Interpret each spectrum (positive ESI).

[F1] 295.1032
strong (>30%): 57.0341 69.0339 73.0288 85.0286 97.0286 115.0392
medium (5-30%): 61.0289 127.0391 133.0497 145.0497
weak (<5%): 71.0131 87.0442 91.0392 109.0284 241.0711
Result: Composition C11H19O9+; not identified further. It comes off at 5.7 min.

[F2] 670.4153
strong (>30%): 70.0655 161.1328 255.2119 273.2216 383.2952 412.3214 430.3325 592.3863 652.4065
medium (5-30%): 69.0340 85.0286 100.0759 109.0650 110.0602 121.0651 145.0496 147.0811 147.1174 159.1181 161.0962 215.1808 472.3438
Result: Peaks explained: 652.4065 C35H58NO10+, 592.3863 C33H54NO8+, 430.3325 C27H44NO3+, 412.3214 C27H42NO2+, 383.2952 C26H39O2+, 273.2216 C19H29O+. Likely formula C35H59NO11 ([M+H]+, ion C35H60NO11+). It comes off at 5.7 min.

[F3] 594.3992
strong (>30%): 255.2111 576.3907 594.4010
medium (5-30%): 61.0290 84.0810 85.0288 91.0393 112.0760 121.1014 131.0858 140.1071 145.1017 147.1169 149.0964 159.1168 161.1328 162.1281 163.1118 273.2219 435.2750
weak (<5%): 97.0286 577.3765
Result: Likely formula C33H55NO8 ([M+H]+, ion C33H56NO8+). It comes off at 5.7 min.
Chance of each structure for C33H55NO8 [M+H]+: CC1CNC2(OC3CC4C5CCC6CC(OC7OC(CO)C(O)C(O)C7O)CCC6(C)C5CCC4(C)C3C2C)C(O)C1 (in silico): 0.12; not listed: 0.88

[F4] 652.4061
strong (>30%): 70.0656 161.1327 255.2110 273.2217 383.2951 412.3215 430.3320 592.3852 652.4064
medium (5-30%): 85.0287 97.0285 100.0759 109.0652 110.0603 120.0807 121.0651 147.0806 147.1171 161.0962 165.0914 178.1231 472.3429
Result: Assigned ions: 430.3320 C27H44NO3+, 273.2217 C19H29O+. Likely formula C35H57NO10 ([M+H]+, ion C35H58NO10+). Class: Steroids and steroid derivatives. It comes off at 5.7 min.
Chance of each structure for C35H57NO10 [M+H]+: CC(=O)OC1CC(CO)CNC12OC1CC3C4CCC5CC(OC6OC(CO)C(O)C(O)C6O)CCC5(C)C4CCC3(C)C1C2C (in silico): 0.11; not listed: 0.89

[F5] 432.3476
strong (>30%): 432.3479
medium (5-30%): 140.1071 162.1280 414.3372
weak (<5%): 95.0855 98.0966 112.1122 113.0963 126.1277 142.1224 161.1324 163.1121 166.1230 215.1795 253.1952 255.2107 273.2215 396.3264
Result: Assigned ions: 414.3372 C27H44NO2+, 162.1280 C11H16N+, 140.1071 C8H14NO+. Likely formula C27H45NO3 ([M+H]+, ion C27H46NO3+). It comes off at 5.8 min.

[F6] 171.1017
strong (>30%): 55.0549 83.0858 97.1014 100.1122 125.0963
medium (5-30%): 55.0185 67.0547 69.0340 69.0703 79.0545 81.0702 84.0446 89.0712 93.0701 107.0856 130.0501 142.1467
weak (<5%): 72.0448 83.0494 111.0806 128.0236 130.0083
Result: Composition C9H15O3+; not identified further. Possibly formed in the source. It comes off at 5.9 min.

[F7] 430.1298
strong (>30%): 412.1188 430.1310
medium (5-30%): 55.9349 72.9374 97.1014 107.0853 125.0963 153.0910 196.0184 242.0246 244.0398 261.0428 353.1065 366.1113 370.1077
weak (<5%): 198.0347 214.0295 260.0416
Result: Main product ions: 412.1188 C25H18NO5+, 370.1077 C23H16NO4+, 107.0853 C8H11+. The ion is best explained as C25H20NO6+. It comes off at 5.9 min.

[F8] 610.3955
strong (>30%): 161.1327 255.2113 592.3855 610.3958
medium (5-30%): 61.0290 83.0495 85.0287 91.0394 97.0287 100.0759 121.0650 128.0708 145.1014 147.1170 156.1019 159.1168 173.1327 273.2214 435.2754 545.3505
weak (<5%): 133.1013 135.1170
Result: Likely formula C33H55NO9 ([M+H]+, ion C33H56NO9+). Class: Steroids and steroid derivatives. It comes off at 5.9 min.
Chance of each structure for C33H55NO9 [M+H]+: CC1C2C(CC3C4CCC5CC(OC6OC(CO)C(O)C(O)C6O)CCC5(C)C4CCC32C)OC12NCC(CO)CC2O (in silico): 0.14; not listed: 0.86

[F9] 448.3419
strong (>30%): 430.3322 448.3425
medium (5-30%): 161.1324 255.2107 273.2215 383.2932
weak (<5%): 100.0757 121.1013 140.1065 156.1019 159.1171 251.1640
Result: Fragment formulas: 430.3322 C27H44NO3+, 273.2215 C19H29O+. Composition C27H46NO4+; not identified further. It comes off at 5.9 min.

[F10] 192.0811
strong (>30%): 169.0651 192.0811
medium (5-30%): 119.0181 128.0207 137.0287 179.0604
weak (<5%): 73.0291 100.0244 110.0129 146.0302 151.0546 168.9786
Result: Not annotated. It comes off at 5.9 min.

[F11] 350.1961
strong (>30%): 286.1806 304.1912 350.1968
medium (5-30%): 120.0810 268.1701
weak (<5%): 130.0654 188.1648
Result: Fragment formulas: 304.1912 C18H26NO3+, 286.1806 C18H24NO2+, 268.1701 C18H22NO+, 120.0810 C8H10N+. Likely formula C19H27NO5 ([M+H]+, ion C19H28NO5+). It comes off at 5.9 min.

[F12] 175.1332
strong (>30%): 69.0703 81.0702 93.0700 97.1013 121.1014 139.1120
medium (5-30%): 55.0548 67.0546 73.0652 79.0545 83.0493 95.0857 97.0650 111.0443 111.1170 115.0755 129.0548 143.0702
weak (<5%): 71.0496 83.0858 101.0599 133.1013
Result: Likely formula C9H18O3 ([M+H]+, ion C9H19O3+). It comes off at 6.0 min.
Chance of each structure for C9H18O3 [M+H]+: 9-Hydroxynonanoic acid, O=C(O)CCCCCCCCO: 0.11; Nonanoic acid, 3-hydroxy-, (S)-, CCCCCCC(O)CC(=O)O: 0.04; not listed: 0.85

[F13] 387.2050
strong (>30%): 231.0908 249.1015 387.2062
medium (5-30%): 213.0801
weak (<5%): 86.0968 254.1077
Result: No annotation. It comes off at 6.0 min.

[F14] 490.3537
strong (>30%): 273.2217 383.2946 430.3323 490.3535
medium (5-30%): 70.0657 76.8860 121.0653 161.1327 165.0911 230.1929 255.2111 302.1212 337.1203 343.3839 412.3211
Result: Composition C29H48NO5+; not identified further. It comes off at 6.0 min.

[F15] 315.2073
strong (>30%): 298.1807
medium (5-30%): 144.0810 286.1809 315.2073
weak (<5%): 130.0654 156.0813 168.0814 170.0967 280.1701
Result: Likely formula C19H26N2O2 ([M+H]+, ion C19H27N2O2+). It comes off at 6.1 min.
Chance of each structure for C19H26N2O2 [M+H]+: O=C(O)CCCCCCCC1NCCc2c1[nH]c1ccccc21 (in silico): 0.17; not listed: 0.83

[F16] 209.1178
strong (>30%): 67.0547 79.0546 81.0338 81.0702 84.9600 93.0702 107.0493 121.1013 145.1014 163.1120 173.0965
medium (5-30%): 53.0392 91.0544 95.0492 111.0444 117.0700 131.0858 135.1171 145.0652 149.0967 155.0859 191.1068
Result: Composition C12H17O3+; not identified further. It comes off at 6.1 min.

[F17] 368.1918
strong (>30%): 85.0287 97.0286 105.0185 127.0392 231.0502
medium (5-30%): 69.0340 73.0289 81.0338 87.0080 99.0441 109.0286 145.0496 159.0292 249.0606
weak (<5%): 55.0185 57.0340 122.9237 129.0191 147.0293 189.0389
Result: Likely formula C15H26O9 ([M+NH4]+, ion C15H30NO9+). It comes off at 6.1 min.
Chance of each structure for C15H26O9 [M+NH4]+: CCCCCCOC1OC(COC(=O)CC(=O)O)C(O)C(O)C1O (in silico): 0.18; not listed: 0.82

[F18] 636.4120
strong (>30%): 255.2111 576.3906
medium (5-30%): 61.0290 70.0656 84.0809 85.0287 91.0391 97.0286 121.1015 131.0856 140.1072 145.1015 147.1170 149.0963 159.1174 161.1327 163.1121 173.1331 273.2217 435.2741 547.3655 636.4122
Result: Likely formula C35H57NO9 ([M+H]+, ion C35H58NO9+). It comes off at 6.1 min.
Chance of each structure for C35H57NO9 [M+H]+: CC(=O)OC1CC(C)CNC12OC1CC3C4CCC5CC(OC6OC(CO)C(O)C(O)C6O)CCC5(C)C4CCC3(C)C1C2C (in silico): 0.18; not listed: 0.82

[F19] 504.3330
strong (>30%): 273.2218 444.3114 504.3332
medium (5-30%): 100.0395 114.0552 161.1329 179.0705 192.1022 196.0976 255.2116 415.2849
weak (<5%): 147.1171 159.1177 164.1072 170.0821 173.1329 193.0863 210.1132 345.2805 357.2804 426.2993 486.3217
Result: Composition C29H46NO6+; not identified further. Class: Steroids and steroid derivatives. It comes off at 6.1 min.

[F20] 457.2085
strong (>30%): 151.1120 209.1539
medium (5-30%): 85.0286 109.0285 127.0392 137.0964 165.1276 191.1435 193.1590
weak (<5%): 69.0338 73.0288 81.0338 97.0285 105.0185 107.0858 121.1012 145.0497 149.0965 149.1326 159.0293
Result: Composition C22H33O10+; not identified further. It comes off at 6.3 min.

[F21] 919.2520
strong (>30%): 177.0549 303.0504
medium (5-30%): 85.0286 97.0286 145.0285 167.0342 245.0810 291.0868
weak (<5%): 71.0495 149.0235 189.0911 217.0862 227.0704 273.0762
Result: Composition C42H47O23+; not identified further. It comes off at 6.3 min.

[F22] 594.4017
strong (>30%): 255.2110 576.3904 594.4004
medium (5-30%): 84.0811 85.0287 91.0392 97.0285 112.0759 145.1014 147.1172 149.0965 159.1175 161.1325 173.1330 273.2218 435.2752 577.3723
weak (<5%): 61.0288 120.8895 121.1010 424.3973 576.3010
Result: Likely formula C33H55NO8 ([M+H]+, ion C33H56NO8+). Class: Steroids and steroid derivatives. It comes off at 6.3 min.
Chance of each structure for C33H55NO8 [M+H]+: CC1CNC2(OC3CC4C5CCC6CC(OC7OC(CO)C(O)C(O)C7O)CCC6(C)C5CCC4(C)C3C2C)C(O)C1 (in silico): 0.12; not listed: 0.88

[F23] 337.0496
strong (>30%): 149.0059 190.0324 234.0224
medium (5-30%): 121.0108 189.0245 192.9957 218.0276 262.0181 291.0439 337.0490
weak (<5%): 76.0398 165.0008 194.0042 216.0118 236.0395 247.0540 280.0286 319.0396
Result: Assigned ions: 234.0224 C11H8NO3S+, 190.0324 C10H8NOS+, 149.0059 C8H5OS+. Likely formula C14H12N2O6S ([M+H]+, ion C14H13N2O6S+). It comes off at 6.3 min.

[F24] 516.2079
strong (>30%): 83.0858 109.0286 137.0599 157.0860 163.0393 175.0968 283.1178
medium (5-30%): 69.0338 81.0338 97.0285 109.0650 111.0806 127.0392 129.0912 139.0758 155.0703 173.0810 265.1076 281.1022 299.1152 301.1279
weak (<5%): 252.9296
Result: Main product ions: 175.0968 C8H15O4+, 137.0599 C8H9O2+. Likely formula C23H30O12 ([M+NH4]+, ion C23H34NO12+). It comes off at 6.3 min.

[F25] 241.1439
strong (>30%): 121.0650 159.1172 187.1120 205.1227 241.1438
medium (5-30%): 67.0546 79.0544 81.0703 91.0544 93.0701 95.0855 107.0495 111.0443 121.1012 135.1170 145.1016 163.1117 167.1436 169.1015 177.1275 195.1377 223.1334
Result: Assigned ions: 223.1334 C13H19O3+, 205.1227 C13H17O2+, 187.1120 C13H15O+, 177.1275 C12H17O+, 159.1172 C12H15+, 121.0650 C8H9O+. Likely formula C13H20O4 ([M+H]+, ion C13H21O4+). It comes off at 6.3 min.

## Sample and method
Mass spectrometer: Q Exactive
Method: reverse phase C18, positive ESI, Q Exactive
Extract: methanol-water 1:1
Material: Tomato
Data set: Burger ingredients common human diet
MassIVE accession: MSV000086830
